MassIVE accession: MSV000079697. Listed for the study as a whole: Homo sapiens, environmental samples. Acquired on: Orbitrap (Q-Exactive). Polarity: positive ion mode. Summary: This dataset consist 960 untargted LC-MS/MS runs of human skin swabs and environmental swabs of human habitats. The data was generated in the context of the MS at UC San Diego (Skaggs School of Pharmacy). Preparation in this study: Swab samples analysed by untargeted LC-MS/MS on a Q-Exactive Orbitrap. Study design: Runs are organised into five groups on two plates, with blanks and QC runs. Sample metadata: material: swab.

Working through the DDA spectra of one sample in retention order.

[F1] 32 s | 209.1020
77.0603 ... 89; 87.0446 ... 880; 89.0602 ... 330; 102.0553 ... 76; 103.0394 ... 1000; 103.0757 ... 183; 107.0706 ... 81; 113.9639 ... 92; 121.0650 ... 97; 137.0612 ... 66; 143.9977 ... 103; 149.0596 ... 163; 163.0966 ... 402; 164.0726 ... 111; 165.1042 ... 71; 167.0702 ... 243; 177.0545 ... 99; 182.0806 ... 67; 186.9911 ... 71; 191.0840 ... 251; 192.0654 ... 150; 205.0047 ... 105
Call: Assigned ions: 103.0394 C4H7O3+, 87.0446 C4H7O2+. Ion formula C8H17O6+; adduct and structure open.

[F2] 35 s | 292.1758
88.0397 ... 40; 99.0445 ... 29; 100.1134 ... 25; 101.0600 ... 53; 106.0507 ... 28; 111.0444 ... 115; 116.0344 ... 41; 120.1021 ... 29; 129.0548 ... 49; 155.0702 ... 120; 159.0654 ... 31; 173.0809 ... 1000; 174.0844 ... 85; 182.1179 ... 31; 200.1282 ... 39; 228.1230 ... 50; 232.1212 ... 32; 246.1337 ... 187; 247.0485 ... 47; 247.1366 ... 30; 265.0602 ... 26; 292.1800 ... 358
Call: Fragment formulas: 246.1337 C11H20NO5+, 228.1230 C11H18NO4+, 173.0809 C8H13O4+, 155.0702 C8H11O3+, 111.0444 C6H7O2+, 101.0600 C5H9O2+. Ion formula C13H26NO6+; adduct and structure open.

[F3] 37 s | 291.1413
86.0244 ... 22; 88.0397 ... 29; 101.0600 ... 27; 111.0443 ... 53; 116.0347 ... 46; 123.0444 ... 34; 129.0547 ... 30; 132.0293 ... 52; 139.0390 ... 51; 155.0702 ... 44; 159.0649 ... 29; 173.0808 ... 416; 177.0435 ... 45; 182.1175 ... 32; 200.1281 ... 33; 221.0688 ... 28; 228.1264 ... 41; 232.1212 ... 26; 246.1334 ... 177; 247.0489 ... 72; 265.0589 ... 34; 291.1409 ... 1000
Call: Likely formula C11H24O7 ([M+Na]+, ion C11H24NaO7+). This ion alone may not settle the call.

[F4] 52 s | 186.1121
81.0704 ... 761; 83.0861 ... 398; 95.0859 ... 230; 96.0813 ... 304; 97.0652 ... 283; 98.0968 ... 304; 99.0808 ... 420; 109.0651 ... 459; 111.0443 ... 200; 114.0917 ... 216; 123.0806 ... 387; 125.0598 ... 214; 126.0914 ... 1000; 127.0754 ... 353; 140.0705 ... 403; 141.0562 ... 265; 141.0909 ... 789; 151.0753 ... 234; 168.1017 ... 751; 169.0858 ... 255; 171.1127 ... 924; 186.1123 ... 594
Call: Fragment formulas: 141.0909 C8H13O2+, 126.0914 C7H12NO+, 81.0704 C6H9+. Ion formula C9H16NO3+; adduct and structure open.

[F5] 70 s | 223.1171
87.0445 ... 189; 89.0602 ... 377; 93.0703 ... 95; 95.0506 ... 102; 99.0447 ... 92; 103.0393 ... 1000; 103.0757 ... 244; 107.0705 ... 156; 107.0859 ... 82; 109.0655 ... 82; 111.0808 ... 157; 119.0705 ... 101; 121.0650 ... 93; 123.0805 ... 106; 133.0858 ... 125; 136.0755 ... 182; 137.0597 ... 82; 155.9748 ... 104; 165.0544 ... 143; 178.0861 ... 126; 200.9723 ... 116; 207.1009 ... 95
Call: Peaks explained: 103.0757 C5H11O2+, 103.0393 C4H7O3+, 89.0602 C4H9O2+, 87.0445 C4H7O2+. Likely formula C9H18O6 ([M+H]+, ion C9H19O6+). Likely class: Carboxylic acids and derivatives.

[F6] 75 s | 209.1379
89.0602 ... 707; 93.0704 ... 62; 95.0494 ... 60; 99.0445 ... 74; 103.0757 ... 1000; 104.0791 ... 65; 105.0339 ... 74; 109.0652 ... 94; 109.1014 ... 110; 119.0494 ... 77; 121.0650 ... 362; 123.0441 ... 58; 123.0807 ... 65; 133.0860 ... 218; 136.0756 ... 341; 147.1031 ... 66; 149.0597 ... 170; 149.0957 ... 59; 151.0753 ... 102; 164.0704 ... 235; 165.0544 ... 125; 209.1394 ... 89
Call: Fragment formulas: 121.0650 C8H9O+, 109.1014 C8H13+, 103.0757 C5H11O2+, 89.0602 C4H9O2+. Likely formula C9H20O5 ([M+H]+, ion C9H21O5+).
Possible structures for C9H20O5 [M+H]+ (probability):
  COCCOCCOCCOCCO 0.42
  other 0.58

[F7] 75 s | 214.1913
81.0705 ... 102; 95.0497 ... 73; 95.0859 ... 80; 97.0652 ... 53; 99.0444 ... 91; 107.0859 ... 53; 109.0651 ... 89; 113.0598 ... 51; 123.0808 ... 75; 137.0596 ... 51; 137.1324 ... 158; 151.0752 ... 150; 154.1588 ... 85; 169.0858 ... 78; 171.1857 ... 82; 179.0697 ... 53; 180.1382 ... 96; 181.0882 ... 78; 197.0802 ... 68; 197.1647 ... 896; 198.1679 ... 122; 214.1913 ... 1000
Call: Peaks explained: 197.1647 C11H21N2O+, 137.1324 C10H17+, 81.0705 C6H9+. Likely formula C11H23N3O ([M+H]+, ion C11H24N3O+).
Possible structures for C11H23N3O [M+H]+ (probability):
  (5-amino-1,3,3-trimethylcyclohexyl)methylurea, CC1(C)CC(N)CC(C)(CNC(N)=O)C1 0.23
  [3-(aminomethyl)-3,5,5-trimethylcyclohexyl]urea, CC1(C)CC(NC(N)=O)CC(C)(CN)C1 0.04
  other 0.73

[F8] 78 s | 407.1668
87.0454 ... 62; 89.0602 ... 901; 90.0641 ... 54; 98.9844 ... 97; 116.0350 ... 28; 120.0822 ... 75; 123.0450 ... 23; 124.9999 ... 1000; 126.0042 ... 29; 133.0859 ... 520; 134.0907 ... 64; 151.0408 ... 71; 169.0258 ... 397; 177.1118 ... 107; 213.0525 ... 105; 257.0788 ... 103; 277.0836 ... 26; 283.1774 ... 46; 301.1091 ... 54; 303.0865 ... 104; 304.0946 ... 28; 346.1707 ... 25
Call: Unknown.

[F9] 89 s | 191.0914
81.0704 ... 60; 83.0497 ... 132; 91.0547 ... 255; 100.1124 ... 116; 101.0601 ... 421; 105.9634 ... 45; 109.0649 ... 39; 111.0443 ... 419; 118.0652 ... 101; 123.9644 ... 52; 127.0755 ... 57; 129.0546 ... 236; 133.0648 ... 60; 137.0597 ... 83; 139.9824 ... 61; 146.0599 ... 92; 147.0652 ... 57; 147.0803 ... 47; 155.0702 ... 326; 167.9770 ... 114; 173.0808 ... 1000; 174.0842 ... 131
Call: Main product ions: 173.0808 C8H13O4+, 155.0702 C8H11O3+, 129.0546 C6H9O3+, 111.0443 C6H7O2+, 101.0601 C5H9O2+, 91.0547 C7H7+. Ion formula C8H15O5+; adduct and structure open.

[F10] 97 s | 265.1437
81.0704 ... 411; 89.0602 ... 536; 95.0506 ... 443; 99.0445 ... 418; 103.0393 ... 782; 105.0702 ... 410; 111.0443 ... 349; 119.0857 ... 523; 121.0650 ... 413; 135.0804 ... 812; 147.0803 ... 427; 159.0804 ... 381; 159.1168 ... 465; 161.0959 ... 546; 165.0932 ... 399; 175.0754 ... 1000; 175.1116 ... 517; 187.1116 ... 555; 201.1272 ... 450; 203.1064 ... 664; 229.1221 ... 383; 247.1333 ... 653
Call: Unassigned.

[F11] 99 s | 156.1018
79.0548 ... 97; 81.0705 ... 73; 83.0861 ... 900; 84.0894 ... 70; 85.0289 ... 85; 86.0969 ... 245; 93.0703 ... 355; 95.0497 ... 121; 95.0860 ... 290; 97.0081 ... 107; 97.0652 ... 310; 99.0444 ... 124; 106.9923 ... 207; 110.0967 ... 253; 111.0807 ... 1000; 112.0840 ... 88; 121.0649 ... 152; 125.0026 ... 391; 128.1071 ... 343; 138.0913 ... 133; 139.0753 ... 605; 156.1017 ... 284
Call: Peaks explained: 139.0753 C8H11O2+, 128.1071 C7H14NO+, 111.0807 C7H11O+, 97.0652 C6H9O+, 93.0703 C7H9+, 83.0861 C6H11+. Ion formula C8H14NO2+; adduct and structure open.

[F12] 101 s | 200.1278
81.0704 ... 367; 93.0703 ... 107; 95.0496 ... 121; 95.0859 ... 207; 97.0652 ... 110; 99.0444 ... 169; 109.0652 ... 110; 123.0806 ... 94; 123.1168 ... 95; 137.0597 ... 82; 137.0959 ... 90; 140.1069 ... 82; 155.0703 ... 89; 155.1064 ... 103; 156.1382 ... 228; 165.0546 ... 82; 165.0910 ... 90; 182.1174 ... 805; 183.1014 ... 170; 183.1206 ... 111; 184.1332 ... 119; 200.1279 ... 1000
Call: Fragment formulas: 182.1174 C10H16NO2+, 156.1382 C9H18NO+, 95.0859 C7H11+, 81.0704 C6H9+. Ion formula C10H18NO3+; adduct and structure open.

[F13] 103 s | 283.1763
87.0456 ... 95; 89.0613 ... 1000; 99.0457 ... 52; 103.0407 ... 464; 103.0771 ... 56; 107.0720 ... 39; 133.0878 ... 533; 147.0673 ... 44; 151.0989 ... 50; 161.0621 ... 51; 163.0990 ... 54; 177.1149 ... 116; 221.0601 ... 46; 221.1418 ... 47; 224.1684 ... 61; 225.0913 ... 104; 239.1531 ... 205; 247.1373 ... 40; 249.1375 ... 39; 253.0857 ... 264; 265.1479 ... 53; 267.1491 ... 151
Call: Unknown.

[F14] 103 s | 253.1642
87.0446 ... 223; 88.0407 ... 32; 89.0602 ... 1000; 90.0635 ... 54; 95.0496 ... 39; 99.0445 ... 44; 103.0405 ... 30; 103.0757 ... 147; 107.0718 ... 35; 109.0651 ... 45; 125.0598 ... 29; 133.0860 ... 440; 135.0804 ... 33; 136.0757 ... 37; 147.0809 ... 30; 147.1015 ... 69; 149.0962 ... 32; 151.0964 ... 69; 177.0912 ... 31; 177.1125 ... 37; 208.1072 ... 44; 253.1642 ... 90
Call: Assigned ions: 151.0964 C6H15O4+, 103.0757 C5H11O2+, 89.0602 C4H9O2+, 87.0446 C4H7O2+. Ion formula C11H25O6+; adduct and structure open. Likely class: Organooxygen compounds.

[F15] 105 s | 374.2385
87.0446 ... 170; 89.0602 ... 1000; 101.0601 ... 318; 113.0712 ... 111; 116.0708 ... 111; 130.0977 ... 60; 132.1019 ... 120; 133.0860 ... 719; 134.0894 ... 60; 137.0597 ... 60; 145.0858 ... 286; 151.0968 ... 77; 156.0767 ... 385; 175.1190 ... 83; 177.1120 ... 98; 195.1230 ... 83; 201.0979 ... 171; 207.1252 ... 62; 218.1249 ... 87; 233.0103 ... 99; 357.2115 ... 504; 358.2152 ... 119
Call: Fragment formulas: 357.2115 C15H33O9+, 145.0858 C7H13O3+, 101.0601 C5H9O2+, 89.0602 C4H9O2+. Likely formula C15H32O9 ([M+NH4]+, ion C15H36NO9+). Likely class: Glycerolipids.
Possible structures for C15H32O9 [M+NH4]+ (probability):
  1,3-bis[2-[2-(2-hydroxyethoxy)ethoxy]ethoxy]propan-2-ol, OCCOCCOCCOCC(O)COCCOCCOCCO 0.10
  OCCOCCOCCOCCOCC(O)COCCOCCO (in silico) 0.05
  other 0.85

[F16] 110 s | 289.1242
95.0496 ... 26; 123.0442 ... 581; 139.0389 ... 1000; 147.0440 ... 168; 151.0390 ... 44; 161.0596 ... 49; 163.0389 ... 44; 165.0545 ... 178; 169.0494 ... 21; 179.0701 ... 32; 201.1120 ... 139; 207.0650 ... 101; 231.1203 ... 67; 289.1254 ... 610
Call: Unknown.

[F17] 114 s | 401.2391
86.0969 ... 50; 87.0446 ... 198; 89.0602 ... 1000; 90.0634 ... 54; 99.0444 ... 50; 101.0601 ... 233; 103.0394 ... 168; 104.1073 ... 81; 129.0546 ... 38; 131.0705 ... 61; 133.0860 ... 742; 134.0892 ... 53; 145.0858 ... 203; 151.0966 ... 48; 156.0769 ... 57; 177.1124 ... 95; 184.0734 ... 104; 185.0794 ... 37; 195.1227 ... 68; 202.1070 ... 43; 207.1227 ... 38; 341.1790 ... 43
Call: Main product ions: 145.0858 C7H13O3+, 101.0601 C5H9O2+, 89.0602 C4H9O2+, 87.0446 C4H7O2+. Likely formula C17H36O10 ([M+H]+, ion C17H37O10+).
Possible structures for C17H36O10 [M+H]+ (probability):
  OCCOCCOCCOCCOCC(O)COCCOCCOCCO (in silico) 0.08
  OCCOCCOCCOCCOCC(CO)OCCOCCOCCO (in silico) 0.03
  other 0.89

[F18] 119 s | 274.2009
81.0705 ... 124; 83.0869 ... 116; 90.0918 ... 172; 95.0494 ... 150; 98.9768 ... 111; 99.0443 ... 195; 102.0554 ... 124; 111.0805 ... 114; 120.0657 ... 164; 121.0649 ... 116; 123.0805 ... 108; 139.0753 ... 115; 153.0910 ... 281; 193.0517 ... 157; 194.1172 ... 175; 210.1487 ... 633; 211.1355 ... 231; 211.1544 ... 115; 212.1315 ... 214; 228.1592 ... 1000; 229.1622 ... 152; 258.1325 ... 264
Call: Ion formula C14H28NO4+; adduct and structure open.

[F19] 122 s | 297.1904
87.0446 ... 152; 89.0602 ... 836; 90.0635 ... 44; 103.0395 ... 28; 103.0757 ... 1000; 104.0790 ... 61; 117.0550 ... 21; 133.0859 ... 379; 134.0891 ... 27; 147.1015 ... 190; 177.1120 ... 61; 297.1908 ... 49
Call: Assigned ions: 103.0757 C5H11O2+, 89.0602 C4H9O2+. Ion formula C13H29O7+; adduct and structure open. Likely class: Organooxygen compounds.

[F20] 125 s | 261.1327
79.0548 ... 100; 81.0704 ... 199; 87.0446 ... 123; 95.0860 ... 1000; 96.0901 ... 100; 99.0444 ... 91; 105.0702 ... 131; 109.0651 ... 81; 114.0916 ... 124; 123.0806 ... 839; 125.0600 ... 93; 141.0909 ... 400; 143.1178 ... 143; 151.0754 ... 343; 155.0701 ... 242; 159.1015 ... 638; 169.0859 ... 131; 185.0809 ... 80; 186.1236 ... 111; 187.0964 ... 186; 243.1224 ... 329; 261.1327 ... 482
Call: Fragment formulas: 159.1015 C8H15O3+, 141.0909 C8H13O2+, 123.0806 C8H11O+, 95.0860 C7H11+. Best ion formula, uncertain: C12H21O6+.

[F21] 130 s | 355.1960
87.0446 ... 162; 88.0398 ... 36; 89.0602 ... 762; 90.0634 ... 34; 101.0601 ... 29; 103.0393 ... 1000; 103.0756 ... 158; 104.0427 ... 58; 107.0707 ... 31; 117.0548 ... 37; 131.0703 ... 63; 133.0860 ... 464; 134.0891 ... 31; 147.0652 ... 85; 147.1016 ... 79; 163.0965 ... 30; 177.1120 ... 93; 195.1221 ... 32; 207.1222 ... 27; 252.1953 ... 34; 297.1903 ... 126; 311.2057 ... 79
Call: Main product ions: 297.1903 C13H29O7+, 147.0652 C6H11O4+, 103.0756 C5H11O2+, 103.0393 C4H7O3+, 89.0602 C4H9O2+, 87.0446 C4H7O2+. Likely formula C15H30O9 ([M+H]+, ion C15H31O9+).

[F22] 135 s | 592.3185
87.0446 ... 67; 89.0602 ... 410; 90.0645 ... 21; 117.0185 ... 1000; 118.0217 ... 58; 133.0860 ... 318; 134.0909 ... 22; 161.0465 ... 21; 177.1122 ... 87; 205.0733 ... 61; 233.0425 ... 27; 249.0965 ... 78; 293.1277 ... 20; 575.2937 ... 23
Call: Peaks explained: 249.0965 C10H17O7+, 117.0185 C4H5O4+, 89.0602 C4H9O2+, 87.0446 C4H7O2+. Likely formula C24H46O15 ([M+NH4]+, ion C24H50NO15+). Likely class: Carboxylic acids and derivatives.
Possible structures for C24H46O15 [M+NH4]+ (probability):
  O=C(O)C(=O)OCCOCCOCCOCCOCCOCCOCCOCCOCCOCCOCCO (in silico) 0.19
  OCCOCCOCCOCCOCCOCCOCCOCCOCCOCCOCCOC12OC1(O)O2 0.04
  other 0.77

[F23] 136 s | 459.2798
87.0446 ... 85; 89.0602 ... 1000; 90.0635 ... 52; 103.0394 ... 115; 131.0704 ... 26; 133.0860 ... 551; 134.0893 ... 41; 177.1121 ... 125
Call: Fragments: 103.0394 C4H7O3+, 89.0602 C4H9O2+, 87.0446 C4H7O2+. Ion formula C20H43O11+; adduct and structure open. Likely class: Organooxygen compounds.

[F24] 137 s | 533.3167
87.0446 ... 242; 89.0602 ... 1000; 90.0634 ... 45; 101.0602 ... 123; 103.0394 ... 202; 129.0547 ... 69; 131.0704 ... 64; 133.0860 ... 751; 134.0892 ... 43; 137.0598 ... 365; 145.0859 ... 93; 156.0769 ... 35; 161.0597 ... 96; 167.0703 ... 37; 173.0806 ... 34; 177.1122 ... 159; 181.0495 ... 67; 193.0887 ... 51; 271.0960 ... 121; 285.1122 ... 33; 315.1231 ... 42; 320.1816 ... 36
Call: Assigned ions: 137.0598 C8H9O2+, 89.0602 C4H9O2+. Likely formula C23H48O13 ([M+H]+, ion C23H49O13+).

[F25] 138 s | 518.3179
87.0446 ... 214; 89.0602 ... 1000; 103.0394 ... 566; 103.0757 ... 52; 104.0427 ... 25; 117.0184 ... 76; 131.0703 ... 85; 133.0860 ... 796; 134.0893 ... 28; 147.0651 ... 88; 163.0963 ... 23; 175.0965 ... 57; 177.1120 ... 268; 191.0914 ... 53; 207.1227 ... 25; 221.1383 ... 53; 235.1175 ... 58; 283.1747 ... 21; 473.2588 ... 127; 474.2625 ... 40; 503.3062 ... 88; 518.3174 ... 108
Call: Main product ions: 473.2588 C20H41O12+, 147.0651 C6H11O4+, 131.0703 C6H11O3+, 103.0394 C4H7O3+, 89.0602 C4H9O2+, 87.0446 C4H7O2+. Likely formula C22H44O12 ([M+NH4]+, ion C22H48NO12+). Likely class: Carboxylic acids and derivatives.
Possible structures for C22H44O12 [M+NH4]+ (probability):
  CCOC(=O)COCCOCCOCCOCCOCCOCCOCCOCCOCCO (in silico) 0.20
  COC(=O)CCOCCOCCOCCOCCOCCOCCOCCOCCOCCO 0.03
  other 0.77
